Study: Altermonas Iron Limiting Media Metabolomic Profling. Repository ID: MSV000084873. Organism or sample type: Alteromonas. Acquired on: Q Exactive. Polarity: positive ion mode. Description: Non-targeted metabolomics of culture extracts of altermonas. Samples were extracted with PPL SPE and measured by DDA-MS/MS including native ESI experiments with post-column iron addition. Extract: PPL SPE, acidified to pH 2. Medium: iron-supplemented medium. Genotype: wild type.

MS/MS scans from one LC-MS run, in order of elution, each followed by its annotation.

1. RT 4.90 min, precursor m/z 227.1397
227.139: 1000 [precursor]
86.097: 861 [C5H12N+]
86.061: 173 [C4H8NO+]
100.076: 125 [C5H10NO+]
182.154: 113
181.133: 105 [C10H17N2O+]
114.055: 96 [C5H8NO2+]
114.092: 93 [C6H12NO+]
199.144: 85 [C10H19N2O2+]
167.118: 81 [C9H15N2O+]
154.159: 70
199.181: 63
153.139: 62 [C9H17N2+]
98.061: 39 [C5H8NO+]
181.098: 35 [C9H13N2O2+]
Annotation: Ion formula C11H19N2O3+; adduct and structure open. Likely class: Carboxylic acids and derivatives. (p = 1.00)

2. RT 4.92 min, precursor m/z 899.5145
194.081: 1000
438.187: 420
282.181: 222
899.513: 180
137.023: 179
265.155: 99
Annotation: Unknown.

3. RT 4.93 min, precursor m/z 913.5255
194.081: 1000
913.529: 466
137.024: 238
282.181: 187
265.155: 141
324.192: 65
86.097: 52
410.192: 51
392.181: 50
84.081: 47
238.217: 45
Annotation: No confident match or formula.

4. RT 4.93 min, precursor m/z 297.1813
152.107: 1000 [C9H14NO+]
138.055: 716 [C7H8NO2+]
166.050: 375 [C8H8NO3+]
297.181: 344 [precursor]
138.091: 289 [C8H12NO+]
86.097: 200 [C5H12N+]
184.097: 140 [C9H14NO3+]
180.102: 135 [C10H14NO2+]
156.102: 129 [C8H14NO2+]
140.071: 128 [C7H10NO2+]
140.107: 114 [C8H14NO+]
198.113: 91 [C10H16NO3+]
96.045: 90 [C5H6NO+]
154.123: 75 [C9H16NO+]
86.061: 70 [C4H8NO+]
170.118: 60 [C9H16NO2+]
166.086: 49 [C9H12NO2+]
241.118: 48 [C11H17N2O4+]
98.061: 42 [C5H8NO+]
Annotation: Best ion formula, uncertain: C15H25N2O4+. (p = 0.82)

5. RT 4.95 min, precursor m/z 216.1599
86.097: 1000 [C5H12N+]
146.118: 398 [C7H16NO2+]
156.138: 312 [C9H18NO+]
184.133: 71 [C10H18NO2+]
Annotation: C11H22NO3+; most likely C11H21NO3 as [M+H]+. No structure assigned. Likely class: Carboxylic acids and derivatives. (p = 0.99)

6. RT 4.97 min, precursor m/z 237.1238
163.050: 1000 [C8H7N2O2+]
205.098: 288 [C11H13N2O2+]
149.035: 267 [C7H5N2O2+]
191.118: 225 [C11H15N2O+]
237.124: 210 [precursor]
196.117: 178
178.050: 167 [C9H8NO3+]
205.134: 163
123.056: 154 [C6H7N2O+]
94.029: 77 [C5H4NO+]
177.139: 67
195.113: 48 [C10H15N2O2+]
120.045: 45 [C7H6NO+]
Annotation: Ion formula C12H17N2O3+; adduct and structure open. Likely class: Carboxylic acids and derivatives. (p = 1.00)

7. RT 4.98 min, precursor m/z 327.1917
327.192: 1000 [precursor]
168.102: 677 [C9H14NO2+]
182.118: 550 [C10H16NO2+]
170.118: 492 [C9H16NO2+]
86.097: 331 [C5H12N+]
196.097: 284 [C10H14NO3+]
281.186: 270 [C15H25N2O3+]
210.113: 229 [C11H16NO3+]
178.087: 164 [C10H12NO2+]
192.102: 128 [C11H14NO2+]
213.124: 122 [C10H17N2O3+]
140.107: 104 [C8H14NO+]
150.092: 101 [C9H12NO+]
267.171: 91 [C14H23N2O3+]
154.123: 88 [C9H16NO+]
200.128: 85 [C10H18NO3+]
295.165: 83 [C15H23N2O4+]
164.107: 81 [C10H14NO+]
152.107: 76 [C9H14NO+]
196.133: 76 [C11H18NO2+]
84.045: 73 [C4H6NO+]
115.039: 66 [C5H7O3+]
Annotation: C16H27N2O5+; most likely C16H26N2O5 as [M+H]+. No structure assigned. (p = 0.86)

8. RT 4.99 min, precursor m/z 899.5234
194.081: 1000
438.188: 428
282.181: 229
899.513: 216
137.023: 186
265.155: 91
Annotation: No annotation.

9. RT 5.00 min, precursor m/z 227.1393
227.139: 1000 [precursor]
86.097: 858 [C5H12N+]
86.061: 176 [C4H8NO+]
100.076: 121 [C5H10NO+]
182.154: 114
181.133: 110 [C10H17N2O+]
114.055: 97 [C5H8NO2+]
114.092: 97 [C6H12NO+]
199.144: 94 [C10H19N2O2+]
167.118: 81 [C9H15N2O+]
154.159: 72
199.181: 61
153.139: 60 [C9H17N2+]
98.061: 42 [C5H8NO+]
195.113: 36 [C10H15N2O2+]
Annotation: Ion formula C11H19N2O3+; adduct and structure open. Likely class: Carboxylic acids and derivatives. (p = 1.00)

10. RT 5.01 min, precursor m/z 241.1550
241.155: 1000 [precursor]
100.076: 762 [C5H10NO+]
181.134: 479 [C10H17N2O+]
209.129: 214 [C11H17N2O2+]
98.061: 165 [C5H8NO+]
128.071: 137 [C6H10NO2+]
213.160: 119 [C11H21N2O2+]
181.097: 100 [C9H13N2O2+]
209.093: 86
114.092: 46 [C6H12NO+]
125.071: 44 [C6H9N2O+]
91.055: 42 [C7H7+]
195.113: 40 [C10H15N2O2+]
153.139: 36 [C9H17N2+]
86.097: 34 [C5H12N+]
130.050: 31 [C5H8NO3+]
Annotation: C12H21N2O3+; most likely C12H20N2O3 as [M+H]+. No structure assigned. Likely class: Carboxylic acids and derivatives. (p = 0.86).
Structure candidates for C12H20N2O3 [M+H]+, most likely first: 21% Gallaecimonamide B, COC12CCCN1C(=O)C(CC(C)C)NC2=O | 13% Methylcordysinin A, COC1CCC2C(=O)NC(CC(C)C)C(=O)N12 | 66% something else

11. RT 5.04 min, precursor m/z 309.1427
309.142: 1000 [precursor]
166.084: 134 [C7H13NNaO2+]
263.139: 81
268.153: 78
277.119: 42
164.107: 41 [C10H14NO+]
163.050: 41 [C8H7N2O2+]
259.108: 37
231.113: 35 [C13H15N2O2+]
178.050: 29
249.160: 28
152.107: 22 [C9H14NO+]
180.102: 18 [C10H14NO2+]
291.170: 18
263.175: 18
86.097: 15 [C5H12N+]
277.154: 15
164.035: 14 [C8H6NO3+]
291.135: 14
195.076: 13 [C9H11N2O3+]
136.076: 11 [C8H10NO+]
249.123: 11 [C13H17N2O3+]
Annotation: Ion formula C13H22N2NaO5+; adduct and structure open. This ion alone may not settle the call. (p = 0.95)

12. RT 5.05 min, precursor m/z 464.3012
335.237: 1000 [C24H31O+]
317.227: 396 [C24H29+]
353.248: 380 [C24H33O2+]
428.280: 366 [C26H38NO4+]
446.290: 302 [C26H40NO5+]
410.270: 274 [C26H36NO3+]
227.143: 239 [C16H19O+]
209.133: 182 [C16H17+]
253.159: 178 [C18H21O+]
235.149: 156 [C18H19+]
307.242: 141 [C23H31+]
199.148: 114 [C15H19+]
271.166: 112
243.138: 109 [C16H19O2+]
194.081: 96 [C10H12NO3+]
76.040: 92 [C2H6NO2+]
371.258: 89 [C24H35O3+]
225.163: 79 [C17H21+]
137.024: 75 [C7H5O3+]
197.133: 67 [C15H17+]
158.082: 63 [C7H12NO3+]
183.117: 62 [C14H15+]
Annotation: C26H42NO6+; most likely C26H41NO6 as [M+H]+. No structure assigned. Likely class: Steroids and steroid derivatives. (p = 0.97).
Structure candidates for C26H41NO6 [M+H]+, most likely first: 50% 7-oxo-glycodeoxycholate, CC(CCC(=O)NCC(=O)O)C1CCC2C3C(=O)CC4CC(O)CCC4(C)C3CC(O)C12C | 50% something else

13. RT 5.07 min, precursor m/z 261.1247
120.081: 1000 [C8H10N+]
261.124: 439 [precursor]
86.097: 184 [C5H12N+]
86.061: 124 [C4H8NO+]
215.118: 118 [C13H15N2O+]
136.076: 98 [C8H10NO+]
188.144: 92
216.139: 89
233.165: 82
187.123: 73 [C12H15N2+]
114.055: 51 [C5H8NO2+]
233.129: 51 [C13H17N2O2+]
243.113: 44 [C14H15N2O2+]
Annotation: C14H17N2O3+; most likely C14H16N2O3 as [M+H]+. No structure assigned. Likely class: Carboxylic acids and derivatives. (p = 0.96).
Structure candidates for C14H16N2O3 [M+H]+, most likely first: 26% cyclo(Phe-4-Hyp), O=C1C(Cc2ccccc2)N=C(O)C2CC(O)CN12 | 10% cyclo(-L-Phe-D-6-Hyp), O=C1C(Cc2ccccc2)N=C(O)C2(O)CCCN12 | 4% 3S-hydroxylcyclo(S-Pro-S-Phe), O=C1NC(Cc2ccccc2)C(=O)N2C(O)CCC12 | 60% something else

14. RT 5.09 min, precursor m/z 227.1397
227.139: 1000 [precursor]
86.097: 814 [C5H12N+]
86.061: 175 [C4H8NO+]
100.076: 127 [C5H10NO+]
181.134: 107 [C10H17N2O+]
182.154: 104
114.092: 90 [C6H12NO+]
114.055: 86 [C5H8NO2+]
199.144: 86 [C10H19N2O2+]
167.118: 81 [C9H15N2O+]
154.159: 67
153.139: 61 [C9H17N2+]
199.181: 58
195.113: 40 [C10H15N2O2+]
98.061: 39 [C5H8NO+]
181.098: 38 [C9H13N2O2+]
Annotation: Ion formula C11H19N2O3+; adduct and structure open. Likely class: Carboxylic acids and derivatives. (p = 1.00)

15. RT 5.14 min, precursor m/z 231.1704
86.097: 1000 [C5H12N+]
86.061: 197 [C4H8NO+]
199.108: 142
231.171: 118 [precursor]
132.102: 92 [C6H14NO2+]
185.165: 58 [C10H21N2O+]
Annotation: Ion formula C11H23N2O3+; adduct and structure open. Likely class: Carboxylic acids and derivatives. (p = 1.00)

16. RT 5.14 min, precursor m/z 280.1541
86.097: 1000 [C5H12N+]
234.149: 365 [C14H20NO2+]
132.102: 202 [C6H14NO2+]
120.081: 80 [C8H10N+]
280.152: 76 [precursor]
121.065: 61 [C8H9O+]
Annotation: Ion formula C15H22NO4+; adduct and structure open. Likely class: Carboxylic acids and derivatives. (p = 1.00)

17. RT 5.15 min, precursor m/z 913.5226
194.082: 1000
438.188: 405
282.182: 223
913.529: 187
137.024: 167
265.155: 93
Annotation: Not annotated.

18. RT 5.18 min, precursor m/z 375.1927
152.107: 1000 [C9H14NO+]
202.087: 501 [C12H12NO2+]
262.108: 218 [C14H16NO4+]
375.191: 184 [precursor]
136.076: 150 [C8H10NO+]
334.183: 118
180.102: 114 [C10H14NO2+]
196.097: 104 [C10H14NO3+]
98.061: 102 [C5H8NO+]
96.045: 94 [C5H6NO+]
86.097: 94 [C5H12N+]
154.123: 89 [C9H16NO+]
234.113: 73 [C13H16NO3+]
179.070: 71 [C10H11O3+]
126.055: 57 [C6H8NO2+]
170.118: 57 [C9H16NO2+]
311.174: 50
216.103: 46 [C13H14NO2+]
137.060: 43 [C8H9O2+]
Annotation: Ion formula C20H27N2O5+; adduct and structure open. (p = 0.94)

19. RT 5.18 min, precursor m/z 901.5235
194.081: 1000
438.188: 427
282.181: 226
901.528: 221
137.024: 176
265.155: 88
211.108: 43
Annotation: No annotation.

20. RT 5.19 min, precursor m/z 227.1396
227.139: 1000 [precursor]
86.097: 796 [C5H12N+]
86.061: 177 [C4H8NO+]
100.076: 119 [C5H10NO+]
167.129: 117
181.133: 109 [C10H17N2O+]
182.154: 98
114.055: 91 [C5H8NO2+]
114.092: 87 [C6H12NO+]
199.144: 84 [C10H19N2O2+]
154.159: 67
153.139: 63 [C9H17N2+]
199.181: 50
98.061: 40 [C5H8NO+]
181.098: 38 [C9H13N2O2+]
195.113: 34 [C10H15N2O2+]
Annotation: Ion formula C11H19N2O3+; adduct and structure open. Likely class: Carboxylic acids and derivatives. (p = 1.00)

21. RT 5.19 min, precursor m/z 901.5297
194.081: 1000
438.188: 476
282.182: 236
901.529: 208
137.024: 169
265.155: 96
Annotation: No annotation.

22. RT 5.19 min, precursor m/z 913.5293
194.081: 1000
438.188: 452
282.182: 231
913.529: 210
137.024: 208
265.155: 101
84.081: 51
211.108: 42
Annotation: Not annotated.

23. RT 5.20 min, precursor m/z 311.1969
152.107: 1000 [C9H14NO+]
311.197: 436 [precursor]
86.097: 425 [C5H12N+]
154.123: 308 [C9H16NO+]
198.113: 238 [C10H16NO3+]
170.118: 226 [C9H16NO2+]
166.123: 221 [C10H16NO+]
212.128: 128 [C11H18NO3+]
180.102: 90 [C10H14NO2+]
96.045: 85 [C5H6NO+]
84.045: 78 [C4H6NO+]
132.102: 64 [C6H14NO2+]
124.112: 54 [C8H14N+]
184.133: 51 [C10H18NO2+]
265.191: 51 [C15H25N2O2+]
98.060: 50 [C5H8NO+]
110.060: 43 [C6H8NO+]
Annotation: Ion formula C16H27N2O4+; adduct and structure open. Likely class: Carboxylic acids and derivatives. (p = 0.98)

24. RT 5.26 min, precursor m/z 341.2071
182.118: 1000 [C10H16NO2+]
295.202: 272 [C16H27N2O3+]
341.208: 259 [precursor]
236.128: 212 [C13H18NO3+]
296.150: 190 [C15H22NO5+]
86.097: 153 [C5H12N+]
196.134: 145 [C11H18NO2+]
136.112: 122 [C9H14N+]
164.107: 98 [C10H14NO+]
192.102: 71 [C11H14NO2+]
99.045: 71 [C5H7O2+]
184.133: 49 [C10H18NO2+]
166.123: 48 [C10H16NO+]
210.112: 47 [C11H16NO3+]
218.118: 47
309.182: 43 [C16H25N2O4+]
113.060: 40 [C6H9O2+]
Annotation: C17H29N2O5+; most likely C17H28N2O5 as [M+H]+. No structure assigned. Likely class: Carboxylic acids and derivatives. (p = 0.81)

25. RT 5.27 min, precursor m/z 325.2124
166.123: 1000 [C10H16NO+]
110.060: 233 [C6H8NO+]
194.118: 231 [C11H16NO2+]
325.212: 54 [precursor]
98.061: 43 [C5H8NO+]
Annotation: Ion formula C17H29N2O4+; adduct and structure open. Likely class: Carboxylic acids and derivatives. (p = 0.99)
